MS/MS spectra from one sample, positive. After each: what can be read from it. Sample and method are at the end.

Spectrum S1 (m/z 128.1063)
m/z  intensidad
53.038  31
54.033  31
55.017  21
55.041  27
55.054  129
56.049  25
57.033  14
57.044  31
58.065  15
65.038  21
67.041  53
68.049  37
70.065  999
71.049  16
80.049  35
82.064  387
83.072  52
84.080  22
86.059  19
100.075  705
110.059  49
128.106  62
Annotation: The ion is C7H14NO+. tR 7.3 min.
Peak assignments: 128.106 C7H14NO+ (precursor) | 100.075 C5H10NO+ (C2H4 lost) | 82.064 C5H8N+ (C2H6O lost) | 70.065 C4H8N+ (C3H6O lost) | 55.054 C4H7+ (C3H7NO lost)

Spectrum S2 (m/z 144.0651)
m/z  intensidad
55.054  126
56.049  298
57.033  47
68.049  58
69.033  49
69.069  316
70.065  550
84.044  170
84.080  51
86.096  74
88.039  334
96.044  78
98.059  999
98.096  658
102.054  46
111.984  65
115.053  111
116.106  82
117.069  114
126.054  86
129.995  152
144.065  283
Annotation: The ion is C6H10NO3+. tR 7.3 min.
Peak assignments: 144.065 C6H10NO3+ (precursor) | 126.054 C6H8NO2+ (H2O lost) | 102.054 C4H8NO2+ (C2H2O lost) | 98.059 C5H8NO+ (CH2O2 lost) | 96.044 C5H6NO+ (CH4O2 lost) | 88.039 C3H6NO2+ (C3H4O lost) | 84.044 C4H6NO+ (C2H4O2 lost) | 70.065 C4H8N+ (C2H2O3 lost) | 69.069 C5H9+ (CHNO3 lost) | 69.033 C4H5O+ (C2H5NO2 lost) | 68.049 C4H6N+ (C2H4O3 lost) | 57.033 C3H5O+ (C3H5NO2 lost) | 56.049 C3H6N+ (C3H4O3 lost) | 55.054 C4H7+ (C2H3NO3 lost)

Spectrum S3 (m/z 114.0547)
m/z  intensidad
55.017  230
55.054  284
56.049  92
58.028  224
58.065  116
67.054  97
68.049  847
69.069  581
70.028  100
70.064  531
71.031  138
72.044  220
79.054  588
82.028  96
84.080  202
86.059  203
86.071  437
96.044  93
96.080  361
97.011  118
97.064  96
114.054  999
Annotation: The ion is C5H8NO2+. Possibly formed in the source. tR 7.3 min.
Peak assignments: 114.054 C5H8NO2+ (precursor) | 96.044 C5H6NO+ (H2O lost) | 86.059 C4H8NO+ (CO lost) | 82.028 C4H4NO+ (CH4O lost) | 72.044 C3H6NO+ (C2H2O lost) | 70.064 C4H8N+ (CO2 lost) | 70.028 C3H4NO+ (C2H4O lost) | 68.049 C4H6N+ (CH2O2 lost) | 58.065 C3H8N+ (C2O2 lost) | 58.028 C2H4NO+ (C3H4O lost) | 56.049 C3H6N+ (C2H2O2 lost) | 55.054 C4H7+ (CHNO2 lost) | 55.017 C3H3O+ (C2H5NO lost)

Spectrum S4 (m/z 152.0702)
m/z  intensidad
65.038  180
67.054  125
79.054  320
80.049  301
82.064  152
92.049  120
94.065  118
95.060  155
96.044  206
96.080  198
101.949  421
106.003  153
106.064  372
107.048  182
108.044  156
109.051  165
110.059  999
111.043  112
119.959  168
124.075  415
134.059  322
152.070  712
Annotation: The ion is C8H10NO2+. tR 7.3 min.
Peak assignments: 152.070 C8H10NO2+ (precursor) | 134.059 C8H8NO+ (H2O lost) | 124.075 C7H10NO+ (CO lost) | 111.043 C6H7O2+ (C2H3N lost) | 110.059 C6H8NO+ (C2H2O lost) | 109.051 C6H7NO+• | 108.044 C6H6NO+ (C2H4O lost) | 107.048 C7H7O+ (CH3NO lost) | 106.064 C7H8N+ (CH2O2 lost) | 96.080 C6H10N+ (C2O2 lost) | 96.044 C5H6NO+ (C3H4O lost) | 94.065 C6H8N+ (C2H2O2 lost) | 92.049 C6H6N+ (C2H4O2 lost) | 82.064 C5H8N+ (C3H2O2 lost) | 80.049 C5H6N+ (C3H4O2 lost) | 79.054 C6H7+ (C2H3NO2 lost) | 67.054 C5H7+ (C3H3NO2 lost) | 65.038 C5H5+ (C3H5NO2 lost)

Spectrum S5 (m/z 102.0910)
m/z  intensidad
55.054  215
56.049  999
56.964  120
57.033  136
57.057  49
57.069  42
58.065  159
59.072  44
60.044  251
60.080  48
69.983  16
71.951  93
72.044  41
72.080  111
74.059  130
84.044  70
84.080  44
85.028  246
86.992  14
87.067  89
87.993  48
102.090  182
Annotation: The ion is C5H12NO+. Possibly formed in the source. tR 7.3 min.
Peak assignments: 102.090 C5H12NO+ (precursor) | 84.080 C5H10N+ (H2O lost) | 74.059 C3H8NO+ (C2H4 lost) | 72.080 C4H10N+ (CH2O lost) | 72.044 C3H6NO+ (C2H6 lost) | 60.080 C3H10N+ (C2H2O lost) | 60.044 C2H6NO+ (C3H6 lost) | 58.065 C3H8N+ (C2H4O lost) | 57.069 C4H9+ (CH3NO lost) | 57.033 C3H5O+ (C2H7N lost) | 56.049 C3H6N+ (C2H6O lost) | 55.054 C4H7+ (CH5NO lost)

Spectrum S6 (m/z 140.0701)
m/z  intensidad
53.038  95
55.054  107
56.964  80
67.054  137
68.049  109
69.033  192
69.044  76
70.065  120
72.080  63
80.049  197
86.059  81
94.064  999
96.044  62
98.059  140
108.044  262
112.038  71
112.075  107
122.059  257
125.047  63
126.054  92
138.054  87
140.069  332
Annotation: The ion is C7H10NO2+. tR 7.3 min.
Peak assignments: 140.069 C7H10NO2+ (precursor) | 126.054 C6H8NO2+ (CH2 lost) | 122.059 C7H8NO+ (H2O lost) | 112.075 C6H10NO+ (CO lost) | 112.038 C5H6NO2+ (C2H4 lost) | 108.044 C6H6NO+ (CH4O lost) | 98.059 C5H8NO+ (C2H2O lost) | 96.044 C5H6NO+ (C2H4O lost) | 94.064 C6H8N+ (CH2O2 lost) | 86.059 C4H8NO+ (C3H2O lost) | 80.049 C5H6N+ (C2H4O2 lost) | 70.065 C4H8N+ (C3H2O2 lost) | 69.033 C4H5O+ (C3H5NO lost) | 68.049 C4H6N+ (C3H4O2 lost) | 67.054 C5H7+ (C2H3NO2 lost) | 55.054 C4H7+ (C3H3NO2 lost) | 53.038 C4H5+ (C3H5NO2 lost)

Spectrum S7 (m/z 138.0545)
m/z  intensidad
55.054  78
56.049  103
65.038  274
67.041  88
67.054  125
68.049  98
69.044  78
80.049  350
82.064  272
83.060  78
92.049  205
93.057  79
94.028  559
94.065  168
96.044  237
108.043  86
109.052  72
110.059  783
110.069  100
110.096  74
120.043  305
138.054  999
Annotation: The ion is C7H8NO2+. tR 7.3 min.
Peak assignments: 138.054 C7H8NO2+ (precursor) | 120.043 C7H6NO+ (H2O lost) | 110.059 C6H8NO+ (CO lost) | 108.043 C6H6NO+ (CH2O lost) | 96.044 C5H6NO+ (C2H2O lost) | 94.065 C6H8N+ (CO2 lost) | 94.028 C5H4NO+ (C2H4O lost) | 93.057 C6H7N+• | 92.049 C6H6N+ (CH2O2 lost) | 82.064 C5H8N+ (C2O2 lost) | 80.049 C5H6N+ (C2H2O2 lost) | 68.049 C4H6N+ (C3H2O2 lost) | 67.054 C5H7+ (C2HNO2 lost) | 65.038 C5H5+ (C2H3NO2 lost) | 56.049 C3H6N+ (C4H2O2 lost) | 55.054 C4H7+ (C3HNO2 lost)

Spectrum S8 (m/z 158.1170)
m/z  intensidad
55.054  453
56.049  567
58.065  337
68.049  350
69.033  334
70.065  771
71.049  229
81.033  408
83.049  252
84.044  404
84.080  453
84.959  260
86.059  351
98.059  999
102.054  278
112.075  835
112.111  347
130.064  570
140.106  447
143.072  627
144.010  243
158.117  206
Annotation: The ion is C8H16NO2+. tR 7.3 min.
Peak assignments: 158.117 C8H16NO2+ (precursor) | 140.106 C8H14NO+ (H2O lost) | 112.111 C7H14N+ (CH2O2 lost) | 112.075 C6H10NO+ (C2H6O lost) | 102.054 C4H8NO2+ (C4H8 lost) | 98.059 C5H8NO+ (C3H8O lost) | 86.059 C4H8NO+ (C4H8O lost) | 84.080 C5H10N+ (C3H6O2 lost) | 84.044 C4H6NO+ (C4H10O lost) | 83.049 C5H7O+ (C3H9NO lost) | 81.033 C5H5O+ (C3H11NO lost) | 71.049 C4H7O+ (C4H9NO lost) | 70.065 C4H8N+ (C4H8O2 lost) | 69.033 C4H5O+ (C4H11NO lost) | 68.049 C4H6N+ (C4H10O2 lost) | 58.065 C3H8N+ (C5H8O2 lost) | 56.049 C3H6N+ (C5H10O2 lost) | 55.054 C4H7+ (C4H9NO2 lost)

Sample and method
Species: Homo sapiens
Acquired on: Orbitrap Fusion Lumos
Sample: group: suite 1 material C; method: C18 HSS T3, positive mode; extract: cold ethanol protein precipitation; material: plasma (NIST RM 8231 suite)
Dataset: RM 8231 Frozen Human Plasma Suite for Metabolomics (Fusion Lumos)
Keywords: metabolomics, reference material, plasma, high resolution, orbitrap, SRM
